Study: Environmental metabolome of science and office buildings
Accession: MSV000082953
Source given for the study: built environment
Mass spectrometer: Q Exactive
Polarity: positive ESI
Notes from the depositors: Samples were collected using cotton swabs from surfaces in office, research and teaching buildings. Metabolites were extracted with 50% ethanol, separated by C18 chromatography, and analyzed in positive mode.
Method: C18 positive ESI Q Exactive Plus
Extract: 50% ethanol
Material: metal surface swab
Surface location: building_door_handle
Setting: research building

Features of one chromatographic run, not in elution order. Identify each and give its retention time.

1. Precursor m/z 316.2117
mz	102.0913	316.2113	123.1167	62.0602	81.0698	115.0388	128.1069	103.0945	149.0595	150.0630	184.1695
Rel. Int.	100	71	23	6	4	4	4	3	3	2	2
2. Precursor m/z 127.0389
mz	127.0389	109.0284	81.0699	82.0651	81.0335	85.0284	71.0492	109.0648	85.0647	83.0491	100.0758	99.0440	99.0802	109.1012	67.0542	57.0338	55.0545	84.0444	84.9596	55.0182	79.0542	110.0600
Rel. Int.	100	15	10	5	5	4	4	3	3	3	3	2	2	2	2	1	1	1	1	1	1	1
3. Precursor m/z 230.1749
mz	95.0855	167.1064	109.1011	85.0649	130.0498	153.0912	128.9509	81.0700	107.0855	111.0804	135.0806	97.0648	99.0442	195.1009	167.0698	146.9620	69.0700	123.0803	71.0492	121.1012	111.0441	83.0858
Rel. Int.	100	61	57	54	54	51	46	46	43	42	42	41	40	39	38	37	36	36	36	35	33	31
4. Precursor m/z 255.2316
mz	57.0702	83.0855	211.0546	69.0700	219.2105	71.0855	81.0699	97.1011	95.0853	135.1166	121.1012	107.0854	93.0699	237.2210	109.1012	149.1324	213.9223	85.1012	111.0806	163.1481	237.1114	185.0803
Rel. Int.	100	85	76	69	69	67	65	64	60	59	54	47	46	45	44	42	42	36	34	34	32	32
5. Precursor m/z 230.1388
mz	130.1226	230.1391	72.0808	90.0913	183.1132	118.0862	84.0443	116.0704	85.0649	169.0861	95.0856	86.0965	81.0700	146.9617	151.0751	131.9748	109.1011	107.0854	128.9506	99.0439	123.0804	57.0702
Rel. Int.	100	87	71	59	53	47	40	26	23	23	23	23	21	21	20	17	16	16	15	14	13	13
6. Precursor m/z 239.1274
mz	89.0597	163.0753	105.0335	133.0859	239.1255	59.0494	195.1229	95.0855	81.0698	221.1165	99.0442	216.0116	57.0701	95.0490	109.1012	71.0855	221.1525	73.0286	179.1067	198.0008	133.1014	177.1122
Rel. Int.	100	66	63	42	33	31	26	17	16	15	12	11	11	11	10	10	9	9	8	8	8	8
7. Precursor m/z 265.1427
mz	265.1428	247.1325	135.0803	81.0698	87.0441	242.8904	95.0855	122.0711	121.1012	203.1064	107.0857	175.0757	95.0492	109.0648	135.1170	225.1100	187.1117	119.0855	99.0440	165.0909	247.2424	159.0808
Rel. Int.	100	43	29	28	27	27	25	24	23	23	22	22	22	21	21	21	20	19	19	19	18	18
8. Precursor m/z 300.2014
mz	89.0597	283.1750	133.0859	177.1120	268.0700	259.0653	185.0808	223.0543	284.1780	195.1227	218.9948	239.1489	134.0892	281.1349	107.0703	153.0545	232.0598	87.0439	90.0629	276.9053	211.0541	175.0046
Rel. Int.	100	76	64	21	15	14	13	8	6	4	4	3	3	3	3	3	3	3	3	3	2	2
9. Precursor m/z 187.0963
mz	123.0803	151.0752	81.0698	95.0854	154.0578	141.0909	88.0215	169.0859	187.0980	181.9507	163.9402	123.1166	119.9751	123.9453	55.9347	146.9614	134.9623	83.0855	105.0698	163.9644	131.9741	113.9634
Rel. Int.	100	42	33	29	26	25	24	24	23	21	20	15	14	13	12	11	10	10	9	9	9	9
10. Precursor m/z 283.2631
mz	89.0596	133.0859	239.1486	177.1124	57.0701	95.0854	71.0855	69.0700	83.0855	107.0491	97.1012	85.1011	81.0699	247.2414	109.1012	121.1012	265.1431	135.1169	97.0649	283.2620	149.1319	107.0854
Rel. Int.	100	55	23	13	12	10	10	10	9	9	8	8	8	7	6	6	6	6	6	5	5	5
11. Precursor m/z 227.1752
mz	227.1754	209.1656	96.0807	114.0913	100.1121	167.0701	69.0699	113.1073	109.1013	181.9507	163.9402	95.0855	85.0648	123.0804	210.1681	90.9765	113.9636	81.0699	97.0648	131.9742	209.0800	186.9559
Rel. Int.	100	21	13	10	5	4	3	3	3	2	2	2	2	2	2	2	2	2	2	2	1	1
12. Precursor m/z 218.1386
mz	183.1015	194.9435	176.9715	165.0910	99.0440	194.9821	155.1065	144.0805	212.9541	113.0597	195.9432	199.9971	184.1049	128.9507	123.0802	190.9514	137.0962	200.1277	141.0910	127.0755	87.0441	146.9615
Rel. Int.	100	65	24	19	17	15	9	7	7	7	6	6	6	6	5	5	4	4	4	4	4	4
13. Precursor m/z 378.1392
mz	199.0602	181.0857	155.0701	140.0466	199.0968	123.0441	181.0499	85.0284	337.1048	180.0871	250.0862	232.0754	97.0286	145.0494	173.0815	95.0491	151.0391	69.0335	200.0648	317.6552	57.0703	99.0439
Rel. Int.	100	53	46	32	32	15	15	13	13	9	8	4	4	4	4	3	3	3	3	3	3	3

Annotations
1 (316.2117): C16H30NO5+; most likely C16H29NO5 as [M+H]+. No structure assigned. It comes off at 2.06 min.
Peak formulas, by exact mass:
  316.2113 C16H30NO5+ (precursor)
  123.1167 C9H15+
  102.0913 C5H12NO+
  81.0698 C6H9+
  62.0602 C2H8NO+
Possible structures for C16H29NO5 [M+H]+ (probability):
  COC(=O)CCC(=O)OCCN1C(C)(C)CC(O)CC1(C)C 11%
  CC1(C)CC(OC(=O)CCCC(=O)O)CC(C)(C)N1CCO (in silico) 3%
  COC(=O)CCC(=O)OC1CC(C)(C)N(CCO)C(C)(C)C1 (in silico) 3%
  not listed 83%
2 (127.0389): The ion is C6H7O3+. It comes off at 1.29 min.
Peak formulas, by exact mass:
  127.0389 C6H7O3+ (precursor)
  109.0284 C6H5O2+
  99.0440 C5H7O2+
  85.0284 C4H5O2+
  83.0491 C5H7O+
  81.0335 C5H5O+
  71.0492 C4H7O+
  57.0338 C3H5O+
  55.0545 C4H7+
  55.0182 C3H3O+
3 (230.1749): The ion is C12H24NO3+. It comes off at 1.24 min.
Peak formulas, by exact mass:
  167.1064 C10H15O2+
  153.0912 C9H13O2+
  135.0806 C9H11O+
  123.0803 C8H11O+
  121.1012 C9H13+
  111.0804 C7H11O+
  111.0441 C6H7O2+
  109.1011 C8H13+
  107.0855 C8H11+
  99.0442 C5H7O2+
  97.0648 C6H9O+
  95.0855 C7H11+
  85.0649 C5H9O+
  83.0858 C6H11+
  81.0700 C6H9+
  71.0492 C4H7O+
  69.0700 C5H9+
4 (255.2316): The ion is C16H31O2+. Likely class: Fatty Acyls. It comes off at 1.28 min.
Peak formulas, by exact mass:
  237.2210 C16H29O+
  219.2105 C16H27+
  135.1166 C10H15+
  121.1012 C9H13+
  111.0806 C7H11O+
  109.1012 C8H13+
  107.0854 C8H11+
  97.1011 C7H13+
  95.0853 C7H11+
  93.0699 C7H9+
  85.1012 C6H13+
  83.0855 C6H11+
  81.0699 C6H9+
  71.0855 C5H11+
  69.0700 C5H9+
  57.0702 C4H9+
5 (230.1388): The ion is C11H20NO4+. It comes off at 0.89 min.
Peak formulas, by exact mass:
  230.1391 C11H20NO4+ (precursor)
  169.0861 C9H13O3+
  151.0751 C9H11O2+
  123.0804 C8H11O+
  109.1011 C8H13+
  107.0854 C8H11+
  99.0439 C5H7O2+
  95.0856 C7H11+
  85.0649 C5H9O+
  81.0700 C6H9+
  57.0702 C4H9+
6 (239.1274): C13H19O4+; most likely C13H18O4 as [M+H]+. No structure assigned. It comes off at 1.25 min.
Peak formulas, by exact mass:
  239.1255 C13H19O4+ (precursor)
  221.1165 C13H17O3+
  179.1067 C11H15O2+
  163.0753 C10H11O2+
  133.1014 C10H13+
  133.0859 C6H13O3+
  109.1012 C8H13+
  105.0335 C7H5O+
  99.0442 C5H7O2+
  95.0855 C7H11+
  95.0490 C6H7O+
  89.0597 C4H9O2+
  81.0698 C6H9+
  73.0286 C3H5O2+
  71.0855 C5H11+
  59.0494 C3H7O+
  57.0701 C4H9+
7 (265.1427): The ion is C15H21O4+. It comes off at 0.72 min.
Peak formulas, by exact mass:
  265.1428 C15H21O4+ (precursor)
  247.1325 C15H19O3+
  203.1064 C13H15O2+
  187.1117 C13H15O+
  175.0757 C11H11O2+
  165.0909 C10H13O2+
  159.0808 C11H11O+
  135.1170 C10H15+
  135.0803 C9H11O+
  121.1012 C9H13+
  119.0855 C9H11+
  109.0648 C7H9O+
  107.0857 C8H11+
  99.0440 C5H7O2+
  95.0855 C7H11+
  95.0492 C6H7O+
  87.0441 C4H7O2+
  81.0698 C6H9+
8 (300.2014): [M+NH4]+ of C12H26O7: Hexaethylene glycol, OCCOCCOCCOCCOCCOCCO. It comes off at 1.54 min.
Peak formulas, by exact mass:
  283.1750 C12H27O7+
  195.1227 C8H19O5+ (piece *OCCOCCOCCOCCO)
  133.0859 C6H13O3+ (piece *CCOCCOCCO)
  89.0597 C4H9O2+ (piece *CCOCCO)
Possible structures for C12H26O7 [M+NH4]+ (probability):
  Hexaethylene glycol, OCCOCCOCCOCCOCCOCCO 91%
  not listed 9%
9 (187.0963): C9H15O4+; most likely C9H14O4 as [M+H]+. No structure assigned. It comes off at 2.03 min.
Peak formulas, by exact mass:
  187.0980 C9H15O4+ (precursor)
  169.0859 C9H13O3+
  151.0752 C9H11O2+
  141.0909 C8H13O2+
  123.0803 C8H11O+
  105.0698 C8H9+
  95.0854 C7H11+
  83.0855 C6H11+
  81.0698 C6H9+
10 (283.2631): The ion is C18H35O2+. It comes off at 1.02 min.
Peak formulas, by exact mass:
  283.2620 C18H35O2+ (precursor)
  247.2414 C18H31+
  149.1319 C11H17+
  135.1169 C10H15+
  121.1012 C9H13+
  109.1012 C8H13+
  107.0854 C8H11+
  97.1012 C7H13+
  97.0649 C6H9O+
  95.0854 C7H11+
  85.1011 C6H13+
  83.0855 C6H11+
  81.0699 C6H9+
  71.0855 C5H11+
  69.0700 C5H9+
  57.0701 C4H9+
11 (227.1752): The ion is C12H23N2O2+. It comes off at 0.79 min.
Peak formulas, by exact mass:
  227.1754 C12H23N2O2+ (precursor)
  209.1656 C12H21N2O+
  123.0804 C8H11O+
  114.0913 C6H12NO+
  113.1073 C6H13N2+
  109.1013 C8H13+
  100.1121 C6H14N+
  97.0648 C6H9O+
  96.0807 C6H10N+
  95.0855 C7H11+
  85.0648 C5H9O+
  81.0699 C6H9+
  69.0699 C5H9+
12 (218.1386): C10H20NO4+; most likely C10H16O4 as [M+NH4]+. No structure assigned. It comes off at 1.33 min.
Peak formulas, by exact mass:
  200.1277 C10H18NO3+
  183.1015 C10H15O3+
  165.0910 C10H13O2+
  155.1065 C9H15O2+
  141.0910 C8H13O2+
  137.0962 C9H13O+
  127.0755 C7H11O2+
  123.0802 C8H11O+
  113.0597 C6H9O2+
  99.0440 C5H7O2+
13 (378.1392): Glucosyringic acid, COc1cc(C(=O)O)cc(OC)c1OC1OC(CO)C(O)C(O)C1O or a close isomer (C15H20O10, [M+NH4]+). Likely class: Tannins. It comes off at 0.83 min.
Peak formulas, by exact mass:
  199.0968 C10H15O4+
  199.0602 C9H11O5+
  181.0857 C10H13O3+
  181.0499 C9H9O4+
  180.0871 C6H14NO5+
  155.0701 C8H11O3+
  140.0466 C7H8O3+•
  123.0441 C7H7O2+
  97.0286 C5H5O2+
  85.0284 C4H5O2+
Possible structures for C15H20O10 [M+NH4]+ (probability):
  Glucosyringic acid, COc1cc(C(=O)O)cc(OC)c1OC1OC(CO)C(O)C(O)C1O 35%
  Benzoic acid + 1O, 2MeO, O-Hex, COc1cc(C(=O)OC2OC(CO)C(O)C(O)C2O)cc(OC)c1O 18%
  not listed 47%
